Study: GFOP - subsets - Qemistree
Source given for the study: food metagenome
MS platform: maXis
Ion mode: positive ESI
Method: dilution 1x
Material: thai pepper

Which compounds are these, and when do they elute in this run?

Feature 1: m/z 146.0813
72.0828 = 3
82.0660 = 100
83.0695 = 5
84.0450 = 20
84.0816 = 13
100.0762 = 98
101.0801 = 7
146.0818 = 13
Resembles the [M+H]+ spectrum of threonine (CC(O)C(N)C(=O)O, m/z 120.0655); the precursor differs by +C2H2. (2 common, 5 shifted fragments) Formula C6H11NO3, [M+H]+. Likely change: C2H2 more (two carbons and a double bond). Treat the relationship as a lead only. RT 16 s.
Peak assignments: 82.0660 C5H8N+ loss of CH2O2 + H2O; 84.0450 C4H6NO+ loss of C2H6O2; 100.0762 C5H10NO+ loss of CH2O2; 146.0818 C6H12NO3+ precursor

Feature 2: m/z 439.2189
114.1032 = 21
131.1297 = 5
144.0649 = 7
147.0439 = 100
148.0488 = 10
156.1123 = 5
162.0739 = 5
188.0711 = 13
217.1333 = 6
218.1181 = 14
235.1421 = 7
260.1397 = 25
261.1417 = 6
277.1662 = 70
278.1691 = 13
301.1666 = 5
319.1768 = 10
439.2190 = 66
Ion C20H31N4O7+, likely [M+H]+ of C20H30N4O7; structure open. Class: Cinnamic acids and derivatives. RT 53 s.
Peak assignments: 114.1032 C5H12N3+; 131.1297 C5H15N4+; 144.0649 C6H10NO3+; 147.0439 C9H7O2+; 188.0711 C11H10NO2+; 217.1333 C13H17N2O+; 218.1181 C13H16NO2+; 260.1397 C14H18N3O2+; 277.1662 C14H21N4O2+; 301.1666 C16H21N4O2+; 439.2190 C20H31N4O7+ precursor
Chance of each structure for C20H30N4O7 [M+H]+: N=C(NCCCCNC(=O)C=Cc1ccc(O)cc1)NC1OC(CO)C(O)C(O)C1O (in silico) (15%); not listed (85%)

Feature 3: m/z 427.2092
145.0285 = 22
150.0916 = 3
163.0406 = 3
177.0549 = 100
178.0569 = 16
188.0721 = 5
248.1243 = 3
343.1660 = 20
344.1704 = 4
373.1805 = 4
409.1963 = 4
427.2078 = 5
Ion C20H31N2O8+, likely [M+H]+ of C20H30N2O8; structure open. Class: Cinnamic acids and derivatives. RT 63 s.
Peak assignments: 145.0285 C9H5O2+; 177.0549 C10H9O3+; 343.1660 C19H23N2O4+ loss of CH8O4; 427.2078 C20H31N2O8+ precursor
Chance of each structure for C20H30N2O8 [M+H]+: COc1cc(C=CC(=O)NCCCCNCC(=O)C(O)C(O)C(O)CO)ccc1O (in silico) (21%); not listed (79%)

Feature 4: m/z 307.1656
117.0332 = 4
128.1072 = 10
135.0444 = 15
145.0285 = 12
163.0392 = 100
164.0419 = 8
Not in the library, but it fragments like Caffeoyl putrescin (NCCCCNC(=O)C=Cc1ccc(O)c(O)c1) offset by +56.0262 = +C3H4O. 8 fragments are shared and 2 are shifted. That gives C16H22N2O4 ([M+H]+). The link is tentative. RT 60 s.
Peak assignments: 117.0332 C8H5O+; 128.1072 C7H14NO+; 135.0444 C8H7O2+; 145.0285 C9H5O2+; 163.0392 C9H7O3+

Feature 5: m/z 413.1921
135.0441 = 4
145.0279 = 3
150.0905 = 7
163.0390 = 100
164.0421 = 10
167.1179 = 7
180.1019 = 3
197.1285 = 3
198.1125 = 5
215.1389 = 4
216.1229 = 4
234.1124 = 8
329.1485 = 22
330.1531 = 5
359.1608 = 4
Ion C19H29N2O8+, likely [M+H]+ of C19H28N2O8; structure open. RT 42 s.
Peak assignments: 135.0441 C8H7O2+; 163.0390 C9H7O3+; 167.1179 C9H15N2O+; 198.1125 C10H16NO3+; 234.1124 C13H16NO3+; 329.1485 C18H21N2O4+ loss of CH8O4
Chance of each structure for C19H28N2O8 [M+H]+: O=C(C=Cc1ccc(O)c(O)c1)NCCCCNCC(=O)C(O)C(O)C(O)CO (in silico) (17%); not listed (83%)

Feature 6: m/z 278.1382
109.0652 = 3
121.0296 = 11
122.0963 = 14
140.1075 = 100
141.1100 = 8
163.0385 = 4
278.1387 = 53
Ion C15H20NO4+, likely [M+H]+ of C15H19NO4; structure open. Class: Benzene and substituted derivatives. RT 74 s.
Peak assignments: 121.0296 C7H5O2+; 122.0963 C8H12N+; 140.1075 C8H14NO+; 278.1387 C15H20NO4+ precursor

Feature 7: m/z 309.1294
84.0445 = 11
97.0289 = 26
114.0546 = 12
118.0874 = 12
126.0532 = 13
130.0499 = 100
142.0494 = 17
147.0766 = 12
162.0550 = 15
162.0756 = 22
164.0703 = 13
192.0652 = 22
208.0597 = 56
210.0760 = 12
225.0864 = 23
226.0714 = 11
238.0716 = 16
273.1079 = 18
Ion C11H21N2O8+, likely [M+H]+ of C11H20N2O8; structure open. Class: Carboxylic acids and derivatives. RT 19 s.
Peak assignments: 84.0445 C4H6NO+; 97.0289 C5H5O2+; 114.0546 C5H8NO2+; 118.0874 C5H12NO2+; 130.0499 C5H8NO3+; 142.0494 C6H8NO3+; 147.0766 C5H11N2O3+; 162.0550 C9H8NO2+; 162.0756 C6H12NO4+; 164.0703 C9H10NO2+; 192.0652 C10H10NO3+; 210.0760 C10H12NO4+ loss of CH9NO4; 225.0864 C10H13N2O4+ loss of CH8O4; 226.0714 C10H12NO5+ loss of CH9NO3; 238.0716 C11H12NO5+ loss of H9NO3; 273.1079 C11H17N2O6+ loss of 2 H2O
Chance of each structure for C11H20N2O8 [M+H]+: NC(=O)CCC(NCC(=O)C(O)C(O)C(O)CO)C(=O)O (45%); NC(=O)CCC(NC(C=O)C(O)C(O)C(O)CO)C(=O)O (in silico) (3%); not listed (52%)

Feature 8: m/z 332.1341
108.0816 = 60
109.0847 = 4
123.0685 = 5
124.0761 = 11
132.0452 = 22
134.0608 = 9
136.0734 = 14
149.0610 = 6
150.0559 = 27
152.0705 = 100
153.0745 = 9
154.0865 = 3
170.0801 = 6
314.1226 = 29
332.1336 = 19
Ion formula C14H22NO8+; adduct and structure open. Class: Pyridines and derivatives. RT 21 s.
Peak assignments: 108.0816 C7H10N+; 124.0761 C7H10NO+; 132.0452 C8H6NO+; 134.0608 C8H8NO+; 150.0559 C8H8NO2+; 152.0705 C8H10NO2+; 314.1226 C14H20NO7+ loss of H2O; 332.1336 C14H22NO8+ precursor

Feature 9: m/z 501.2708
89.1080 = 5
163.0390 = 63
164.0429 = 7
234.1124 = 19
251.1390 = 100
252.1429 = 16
Ion formula C26H37N4O6+; adduct and structure open. RT 43 s.
Peak assignments: 89.1080 C4H13N2+; 163.0390 C9H7O3+; 234.1124 C13H16NO3+; 251.1390 C13H19N2O3+

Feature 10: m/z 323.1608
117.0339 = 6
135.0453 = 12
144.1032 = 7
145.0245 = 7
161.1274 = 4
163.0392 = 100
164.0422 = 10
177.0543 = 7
Ion C16H23N2O5+, likely [M+H]+ of C16H22N2O5; structure open. RT 86 s.
Peak assignments: 117.0339 C8H5O+; 145.0245 C4H5N2O4+; 163.0392 C9H7O3+; 177.0543 C10H9O3+

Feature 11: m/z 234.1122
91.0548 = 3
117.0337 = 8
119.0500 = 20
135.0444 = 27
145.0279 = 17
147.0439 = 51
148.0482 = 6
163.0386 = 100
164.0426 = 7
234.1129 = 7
Ion formula C13H16NO3+; adduct and structure open. RT 41 s.
Peak assignments: 117.0337 C8H5O+; 119.0500 C8H7O+; 135.0444 C8H7O2+ loss of C5H9NO; 145.0279 C9H5O2+ loss of C4H11NO; 147.0439 C9H7O2+ loss of C4H9NO; 163.0386 C9H7O3+ loss of C4H9N; 234.1129 C13H16NO3+ precursor

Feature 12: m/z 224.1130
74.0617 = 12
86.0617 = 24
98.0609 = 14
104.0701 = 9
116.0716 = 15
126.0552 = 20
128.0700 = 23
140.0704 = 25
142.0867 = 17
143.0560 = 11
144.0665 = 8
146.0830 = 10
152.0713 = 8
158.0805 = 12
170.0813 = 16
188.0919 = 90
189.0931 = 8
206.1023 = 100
Level 3: related to the [M+H]+ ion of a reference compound, CC(NC(C=O)C(O)C(O)C(O)CO)C(O)O, with -CH2O (-30.0106 Da). 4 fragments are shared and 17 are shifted. So [M+H]+ of C8H17NO6. The link is tentative. RT 16 s.
Peak assignments: 98.0609 C5H8NO+; 104.0701 C4H10NO2+; 116.0716 C5H10NO2+; 126.0552 C6H8NO2+ loss of C2H10O4; 128.0700 C6H10NO2+ loss of C2H8O4; 140.0704 C7H10NO2+ loss of CH8O4; 142.0867 C7H12NO2+ loss of CH6O4; 144.0665 C6H10NO3+ loss of C2H8O3; 152.0713 C8H10NO2+ loss of H8O4; 158.0805 C7H12NO3+ loss of CH6O3; 170.0813 C8H12NO3+ loss of 3 H2O; 188.0919 C8H14NO4+ loss of 2 H2O; 206.1023 C8H16NO5+ loss of H2O

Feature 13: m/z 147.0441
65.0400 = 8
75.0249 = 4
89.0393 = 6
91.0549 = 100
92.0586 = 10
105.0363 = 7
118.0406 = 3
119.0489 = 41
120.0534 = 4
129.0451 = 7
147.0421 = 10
Ion formula C9H7O2+; adduct and structure open. RT 115 s.
Peak assignments: 89.0393 C7H5+ loss of C2H2O2; 91.0549 C7H7+ loss of C2O2; 119.0489 C8H7O+ loss of CO

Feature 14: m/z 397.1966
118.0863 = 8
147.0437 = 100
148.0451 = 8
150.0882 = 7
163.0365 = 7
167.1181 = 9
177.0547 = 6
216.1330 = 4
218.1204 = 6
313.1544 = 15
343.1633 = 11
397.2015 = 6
Ion C19H29N2O7+, likely [M+H]+ of C19H28N2O7; structure open. RT 78 s.
Peak assignments: 118.0863 C5H12NO2+; 147.0437 C9H7O2+; 167.1181 C9H15N2O+; 177.0547 C10H9O3+; 313.1544 C18H21N2O3+ loss of CH8O4; 343.1633 C16H25NO7+•; 397.2015 C19H29N2O7+ precursor
Chance of each structure for C19H28N2O7 [M+H]+: O=C(C=Cc1ccc(O)cc1)NCCCCNCC(=O)C(O)C(O)C(O)CO (in silico) (22%); not listed (78%)

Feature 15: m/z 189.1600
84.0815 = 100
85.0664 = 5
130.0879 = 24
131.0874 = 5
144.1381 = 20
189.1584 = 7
Ion formula C9H21N2O2+; adduct and structure open. Class: Carboxylic acids and derivatives. RT 14 s.
Peak assignments: 84.0815 C5H10N+; 144.1381 C8H18NO+ loss of CH3NO; 189.1584 C9H21N2O2+ precursor

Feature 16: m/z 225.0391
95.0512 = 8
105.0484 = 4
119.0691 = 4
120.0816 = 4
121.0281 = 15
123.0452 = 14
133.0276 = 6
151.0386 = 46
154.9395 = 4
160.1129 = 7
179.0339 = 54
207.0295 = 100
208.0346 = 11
Ion C10H9O6+, likely [M+H]+ of C10H8O6; structure open. RT 48 s.
Peak assignments: 121.0281 C7H5O2+; 123.0452 C7H7O2+; 151.0386 C8H7O3+ loss of C2H2O3; 179.0339 C9H7O4+ loss of CH2O2; 207.0295 C10H7O5+ loss of H2O

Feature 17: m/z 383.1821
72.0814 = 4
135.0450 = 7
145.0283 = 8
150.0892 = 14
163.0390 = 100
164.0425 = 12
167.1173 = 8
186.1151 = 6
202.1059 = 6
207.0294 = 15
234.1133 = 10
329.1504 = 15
C18H27N2O7+ fits the precursor and fragments; [M+H]+ of C18H26N2O7. Structure not assigned. RT 50 s.
Peak assignments: 135.0450 C8H7O2+; 145.0283 C9H5O2+; 163.0390 C9H7O3+; 167.1173 C9H15N2O+; 207.0294 C10H7O5+; 234.1133 C13H16NO3+; 329.1504 C18H21N2O4+ loss of 3 H2O
